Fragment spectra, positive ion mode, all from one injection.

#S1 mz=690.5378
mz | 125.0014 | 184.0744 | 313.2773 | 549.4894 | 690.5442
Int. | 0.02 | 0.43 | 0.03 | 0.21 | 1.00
label | - | C5H15NO4P+ | - | C35H65O4+ (loss of C3H12NO3P) | C38H77NO7P+ precursor
ID: Lipid PC O-30:1 (C38H76NO7P, [M+H]+); chains and positions are not fixed. Retention time: 6.3 min.

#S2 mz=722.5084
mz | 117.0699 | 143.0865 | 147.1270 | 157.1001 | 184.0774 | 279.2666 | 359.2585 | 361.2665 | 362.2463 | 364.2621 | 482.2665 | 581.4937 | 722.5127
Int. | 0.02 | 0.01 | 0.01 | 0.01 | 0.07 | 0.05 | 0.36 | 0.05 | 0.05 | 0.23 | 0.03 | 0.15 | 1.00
label | C9H9+ | - | - | - | - | - | C23H35O3+ | - | C18H37NO4P+ | C18H39NO4P+ | C25H41NO6P+ | C39H65O3+ (loss of C2H8NO4P) | C41H73NO7P+ precursor
ID: Ion formula C41H73NO7P+; adduct and structure open. Likely class: Glycerophospholipids. Retention time: 6.4 min.

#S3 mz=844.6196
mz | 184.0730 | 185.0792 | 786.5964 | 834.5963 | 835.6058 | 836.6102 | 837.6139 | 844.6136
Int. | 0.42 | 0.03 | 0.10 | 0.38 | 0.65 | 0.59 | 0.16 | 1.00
label | C5H15NO4P+ | - | C48H83O6P+• | - | - | - | - | C50H87NO7P+ precursor
ID: ether phosphatidylcholine; PC O-42:8; C50H86NO7P; [M+H]+. Only the total of carbons and double bonds is known. Retention time: 6.7 min.

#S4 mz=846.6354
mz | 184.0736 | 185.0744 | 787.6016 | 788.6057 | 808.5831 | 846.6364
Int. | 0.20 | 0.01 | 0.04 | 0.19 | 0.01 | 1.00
label | C5H15NO4P+ | - | C48H84O6P+ (loss of C2H5NO) | C48H85O6P+• | - | C50H89NO7P+ precursor
ID: ether phosphatidylcholine; PC O-42:7; C50H88NO7P; [M+H]+. Retention time: 7.0 min.

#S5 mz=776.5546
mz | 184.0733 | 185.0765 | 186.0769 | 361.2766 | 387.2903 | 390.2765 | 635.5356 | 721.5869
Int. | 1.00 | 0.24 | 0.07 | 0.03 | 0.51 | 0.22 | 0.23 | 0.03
label | C5H15NO4P+ | - | - | - | C25H39O3+ | C20H41NO4P+ | - | -
ID: Ion formula C45H79NO7P+; adduct and structure open. Likely class: Glycerophospholipids. Retention time: 7.0 min.

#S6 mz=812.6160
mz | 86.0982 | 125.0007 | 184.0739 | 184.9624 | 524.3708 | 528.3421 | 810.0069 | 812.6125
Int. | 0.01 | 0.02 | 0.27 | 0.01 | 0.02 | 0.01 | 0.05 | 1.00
label | - | C2H6O4P+ | C5H15NO4P+ | - | C26H55NO7P+ | - | - | C46H87NO8P+ precursor
ID: Lipid: PC 38:3 (C46H86NO8P, [M+H]+). Retention time: 7.0 min.

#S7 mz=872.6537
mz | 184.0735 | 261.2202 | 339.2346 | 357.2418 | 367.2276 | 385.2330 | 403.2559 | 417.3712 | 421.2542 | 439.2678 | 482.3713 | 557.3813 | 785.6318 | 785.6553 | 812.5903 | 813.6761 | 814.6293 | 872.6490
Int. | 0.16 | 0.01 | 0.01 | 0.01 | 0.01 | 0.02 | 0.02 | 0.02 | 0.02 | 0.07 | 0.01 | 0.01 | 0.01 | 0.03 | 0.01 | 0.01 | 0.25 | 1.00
label | C5H15NO4P+ | - | - | - | - | - | - | - | C31H33O+ | - | - | - | - | - | - | - | C50H87O6P+• | C52H91NO7P+ precursor
ID: Level 3: PC O-44:8 | C52H90NO7P | [M+H]+. Only the total of carbons and double bonds is known. Retention time: 7.3 min.

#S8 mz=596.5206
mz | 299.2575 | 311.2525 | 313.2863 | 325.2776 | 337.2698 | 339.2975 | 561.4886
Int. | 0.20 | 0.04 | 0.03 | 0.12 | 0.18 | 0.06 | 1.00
label | C18H35O3+ | - | - | C23H35N+• | - | - | C36H65O4+ (loss of H2O + NH3)
ID: Tentative composition C36H70NO5+. Retention time: 7.4 min.

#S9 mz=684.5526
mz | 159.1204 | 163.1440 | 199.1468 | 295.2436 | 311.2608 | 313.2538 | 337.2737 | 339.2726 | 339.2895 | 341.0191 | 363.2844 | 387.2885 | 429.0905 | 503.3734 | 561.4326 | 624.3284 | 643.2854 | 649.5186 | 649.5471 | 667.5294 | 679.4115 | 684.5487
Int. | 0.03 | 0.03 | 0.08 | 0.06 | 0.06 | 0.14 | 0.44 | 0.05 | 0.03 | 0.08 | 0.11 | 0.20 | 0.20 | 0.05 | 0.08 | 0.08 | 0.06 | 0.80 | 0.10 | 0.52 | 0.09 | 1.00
label | - | - | - | C22H31+ | - | C22H33O+ | C21H37O3+ | - | - | - | - | C25H39O3+ | - | C31H51O5+ (loss of C12H23N) | - | - | - | C43H69O4+ (loss of H2O + NH3) | C43H71NO3+• | C43H71O5+ (loss of NH3) | - | -
ID: Level 3: DG 18:2_22:5 | C43H70O5 | [M+NH4]+. Retention time: 7.4 min.

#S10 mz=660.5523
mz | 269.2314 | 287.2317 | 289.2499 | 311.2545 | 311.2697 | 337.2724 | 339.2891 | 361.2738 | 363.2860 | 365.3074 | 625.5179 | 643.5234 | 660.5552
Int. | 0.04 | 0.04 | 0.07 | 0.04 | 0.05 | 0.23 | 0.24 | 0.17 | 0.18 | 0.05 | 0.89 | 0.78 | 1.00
label | - | - | - | - | - | - | C21H39O3+ | C23H37O3+ | - | C23H41O3+ | C41H69O4+ (loss of H2O + NH3) | - | C41H74NO5+ precursor
ID: Lipid: DG 38:5 (C41H70O5, [M+NH4]+). Retention time: 7.6 min.

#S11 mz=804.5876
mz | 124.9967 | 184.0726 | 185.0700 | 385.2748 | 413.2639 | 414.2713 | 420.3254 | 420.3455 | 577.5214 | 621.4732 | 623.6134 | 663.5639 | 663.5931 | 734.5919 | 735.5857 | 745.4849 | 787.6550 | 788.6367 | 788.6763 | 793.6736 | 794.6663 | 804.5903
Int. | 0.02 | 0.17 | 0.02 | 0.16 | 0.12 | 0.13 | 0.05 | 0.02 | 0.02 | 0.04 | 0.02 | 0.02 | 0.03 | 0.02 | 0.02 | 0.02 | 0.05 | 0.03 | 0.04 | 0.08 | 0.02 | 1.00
label | - | C9H12O4+• | - | C25H37O3+ | - | - | - | - | C37H69O4+ | - | C44H79O+ (loss of C3H4NO6P) | - | - | - | - | - | - | - | - | - | - | C47H83NO7P+ precursor
ID: Tentative composition C47H83NO7P+. Likely class: Glycerophospholipids. Retention time: 7.8 min.

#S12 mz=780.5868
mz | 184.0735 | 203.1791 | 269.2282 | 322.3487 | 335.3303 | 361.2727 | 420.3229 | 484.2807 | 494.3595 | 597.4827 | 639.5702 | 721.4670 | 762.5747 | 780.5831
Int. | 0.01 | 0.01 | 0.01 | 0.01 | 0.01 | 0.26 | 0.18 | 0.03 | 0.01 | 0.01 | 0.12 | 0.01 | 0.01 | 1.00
label | C5H15NO4P+ | C15H23+ | C20H29+ | C22H44N+ | C23H43O+ | C23H37O3+ | C22H47NO4P+ | C25H43NO6P+ | C25H53NO6P+ | - | C43H75O3+ (loss of C2H8NO4P) | - | - | C45H83NO7P+ precursor
ID: Tentative: PE O-40:5 (C45H82NO7P, [M+H]+). Compound class: ether phosphatidylethanolamine. Retention time: 7.9 min.

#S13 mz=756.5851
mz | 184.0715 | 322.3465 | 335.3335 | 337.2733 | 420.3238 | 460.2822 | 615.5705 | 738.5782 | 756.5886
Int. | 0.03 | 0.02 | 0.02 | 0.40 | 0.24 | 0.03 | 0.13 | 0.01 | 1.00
label | - | C22H44N+ | C23H43O+ | C21H37O3+ | C22H47NO4P+ | C23H43NO6P+ | C41H75O3+ (loss of C2H8NO4P) | - | C43H83NO7P+ precursor
ID: Ion formula C43H83NO7P+; adduct and structure open. Likely class: Glycerophospholipids. Retention time: 7.9 min.

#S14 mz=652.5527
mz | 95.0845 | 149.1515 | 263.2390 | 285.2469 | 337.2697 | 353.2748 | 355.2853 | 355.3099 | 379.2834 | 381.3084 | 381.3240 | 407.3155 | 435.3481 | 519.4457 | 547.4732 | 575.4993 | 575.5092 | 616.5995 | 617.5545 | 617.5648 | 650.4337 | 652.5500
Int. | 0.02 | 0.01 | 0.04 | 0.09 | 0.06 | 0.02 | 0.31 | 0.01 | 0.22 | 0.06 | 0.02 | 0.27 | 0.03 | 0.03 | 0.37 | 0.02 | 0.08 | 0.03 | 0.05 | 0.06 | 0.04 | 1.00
label | - | - | C18H31O+ | C20H31N+• | - | - | C21H39O4+ | - | C23H39O4+ | - | - | C25H43O4+ | C27H47O4+ | - | C35H63O4+ (loss of C4H11NO2) | - | - | - | - | - | - | C39H74NO6+ precursor
ID: Ion formula C39H74NO6+; adduct and structure open. Likely class: Glycerolipids. Retention time: 8.1 min.

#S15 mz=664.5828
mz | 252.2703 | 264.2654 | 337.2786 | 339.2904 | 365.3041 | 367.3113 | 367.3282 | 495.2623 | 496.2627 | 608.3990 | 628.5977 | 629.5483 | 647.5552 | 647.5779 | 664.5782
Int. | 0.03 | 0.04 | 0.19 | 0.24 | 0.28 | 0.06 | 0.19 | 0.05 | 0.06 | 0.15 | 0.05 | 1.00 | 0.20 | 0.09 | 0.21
label | - | - | C24H35N+• | C21H39O3+ | C23H41O3+ | - | - | - | - | - | - | C41H73O4+ (loss of H2O + NH3) | - | - | -
ID: Level 3: DG 18:1_20:2 | C41H74O5 | [M+NH4]+. Double-bond positions are not determined. Retention time: 8.2 min.

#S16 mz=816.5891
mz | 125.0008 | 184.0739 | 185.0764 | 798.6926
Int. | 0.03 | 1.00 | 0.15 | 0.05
label | - | C5H15NO4P+ | - | -
ID: [M+H]+ of PC O-40:8, C48H82NO7P (rule-based lipid annotation). Retention time: 8.2 min.

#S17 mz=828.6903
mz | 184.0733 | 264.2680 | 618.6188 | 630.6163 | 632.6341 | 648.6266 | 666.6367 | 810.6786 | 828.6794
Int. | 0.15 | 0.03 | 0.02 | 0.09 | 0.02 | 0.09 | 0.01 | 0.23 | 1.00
label | C9H12O4+• | C18H34N+ | C41H80NO2+ | C42H80NO2+ (loss of C6H14O7) | C42H82NO2+ (loss of C6H12O7) | C42H82NO3+ (loss of C6H12O6) | - | - | -
ID: C48H94NO9+ fits the precursor and fragments; [M+H]+ of C48H93NO9. Structure not assigned. Retention time: 8.3 min.

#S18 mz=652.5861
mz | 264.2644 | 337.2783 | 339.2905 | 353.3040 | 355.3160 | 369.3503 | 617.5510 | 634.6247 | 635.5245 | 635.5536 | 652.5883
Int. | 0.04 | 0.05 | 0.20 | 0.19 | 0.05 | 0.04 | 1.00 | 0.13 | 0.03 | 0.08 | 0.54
label | - | - | C21H39O3+ | C22H41O3+ | - | - | C40H73O4+ (loss of H2O + NH3) | - | - | - | C40H78NO5+ precursor
ID: C40H78NO5+; most likely C40H74O5 as [M+NH4]+. No structure assigned. Likely class: Glycerolipids. Retention time: 8.4 min.

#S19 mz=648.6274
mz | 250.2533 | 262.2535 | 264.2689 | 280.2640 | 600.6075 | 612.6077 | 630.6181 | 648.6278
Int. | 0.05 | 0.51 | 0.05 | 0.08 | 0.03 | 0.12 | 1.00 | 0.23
label | C17H32N+ | C18H32N+ | C18H34N+ | C18H34NO+ | - | C42H78NO+ (loss of 2 H2O) | C42H80NO2+ (loss of H2O) | C42H82NO3+ precursor
ID: Ion formula C42H82NO3+; adduct and structure open. Likely class: Sphingolipids. Retention time: 8.6 min.

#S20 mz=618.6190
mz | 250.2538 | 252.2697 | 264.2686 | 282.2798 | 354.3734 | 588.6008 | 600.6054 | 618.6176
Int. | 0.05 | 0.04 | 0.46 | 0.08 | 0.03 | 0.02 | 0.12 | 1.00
label | C17H32N+ | C17H34N+ | C18H34N+ | C18H36NO+ | C23H48NO+ | - | - | C41H80NO2+ precursor
ID: Ion formula C41H80NO2+; adduct and structure open. Likely class: Sphingolipids. Retention time: 8.7 min.

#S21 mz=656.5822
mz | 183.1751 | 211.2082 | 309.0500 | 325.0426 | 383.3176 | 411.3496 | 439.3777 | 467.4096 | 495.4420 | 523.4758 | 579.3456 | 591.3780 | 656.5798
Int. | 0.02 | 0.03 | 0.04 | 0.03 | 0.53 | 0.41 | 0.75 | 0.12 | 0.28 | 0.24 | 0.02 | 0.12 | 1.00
label | - | - | - | - | C23H43O4+ | C25H47O4+ | C27H51O4+ | C29H55O4+ (loss of C10H23NO2) | C31H59O4+ (loss of C8H19NO2) | - | - | - | C39H78NO6+ precursor
ID: Ion formula C39H78NO6+; adduct and structure open. Likely class: Glycerolipids. Retention time: 8.7 min.

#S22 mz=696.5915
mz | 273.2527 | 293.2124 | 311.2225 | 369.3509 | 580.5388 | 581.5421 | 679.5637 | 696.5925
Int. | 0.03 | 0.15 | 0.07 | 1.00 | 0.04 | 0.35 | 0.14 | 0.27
label | - | C18H29O3+ | C18H31O4+ | C27H45+ | - | - | C45H75O4+ (loss of NH3) | C45H78NO4+ precursor
ID: Ion formula C45H78NO4+; adduct and structure open. Likely class: Steroids and steroid derivatives. Retention time: 8.8 min.

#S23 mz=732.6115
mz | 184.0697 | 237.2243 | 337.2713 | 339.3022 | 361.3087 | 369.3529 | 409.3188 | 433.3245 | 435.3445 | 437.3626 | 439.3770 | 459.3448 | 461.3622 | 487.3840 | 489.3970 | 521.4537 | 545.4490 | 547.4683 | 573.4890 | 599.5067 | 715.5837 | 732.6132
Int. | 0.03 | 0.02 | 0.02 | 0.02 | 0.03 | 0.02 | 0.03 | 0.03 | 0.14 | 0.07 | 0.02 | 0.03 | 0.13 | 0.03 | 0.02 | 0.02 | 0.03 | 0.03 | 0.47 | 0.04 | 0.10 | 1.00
label | - | - | - | - | - | - | - | - | - | C27H49O4+ | C27H51O4+ | - | C29H49O4+ | - | - | - | - | - | C37H65O4+ (loss of C8H17NO2) | C39H67O4+ (loss of C6H15NO2) | - | C45H82NO6+ precursor
ID: Lipid: TG 42:4 (C45H78O6, [M+NH4]+). Retention time: 8.8 min.

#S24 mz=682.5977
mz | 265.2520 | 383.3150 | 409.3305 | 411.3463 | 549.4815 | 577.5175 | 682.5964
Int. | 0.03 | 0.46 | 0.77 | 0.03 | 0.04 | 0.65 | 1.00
label | - | C23H43O4+ | C25H45O4+ | - | - | C37H69O4+ (loss of C4H11NO2) | C41H80NO6+ precursor
ID: C41H80NO6+; most likely C41H76O6 as [M+NH4]+. No structure assigned. Likely class: Glycerolipids. Retention time: 8.9 min.

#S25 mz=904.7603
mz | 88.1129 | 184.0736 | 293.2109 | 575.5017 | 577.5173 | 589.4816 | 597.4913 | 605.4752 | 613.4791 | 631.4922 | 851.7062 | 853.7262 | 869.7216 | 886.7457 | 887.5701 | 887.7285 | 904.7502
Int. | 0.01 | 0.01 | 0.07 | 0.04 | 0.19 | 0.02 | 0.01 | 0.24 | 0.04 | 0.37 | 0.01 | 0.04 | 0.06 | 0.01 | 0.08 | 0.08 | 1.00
label | - | - | C18H29O3+ | - | C37H69O4+ | - | - | - | - | C39H67O6+ | - | - | - | - | - | - | -
ID: Tentative: TG 52:4;O2 (C55H98O8, [M+NH4]+). Only the total of carbons and double bonds is known. Class: triacylglycerol. Retention time: 9.0 min.

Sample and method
Organism: Homo sapiens
Clinical group: metabolic syndrome
Time: visit 1
Material: plasma
Study: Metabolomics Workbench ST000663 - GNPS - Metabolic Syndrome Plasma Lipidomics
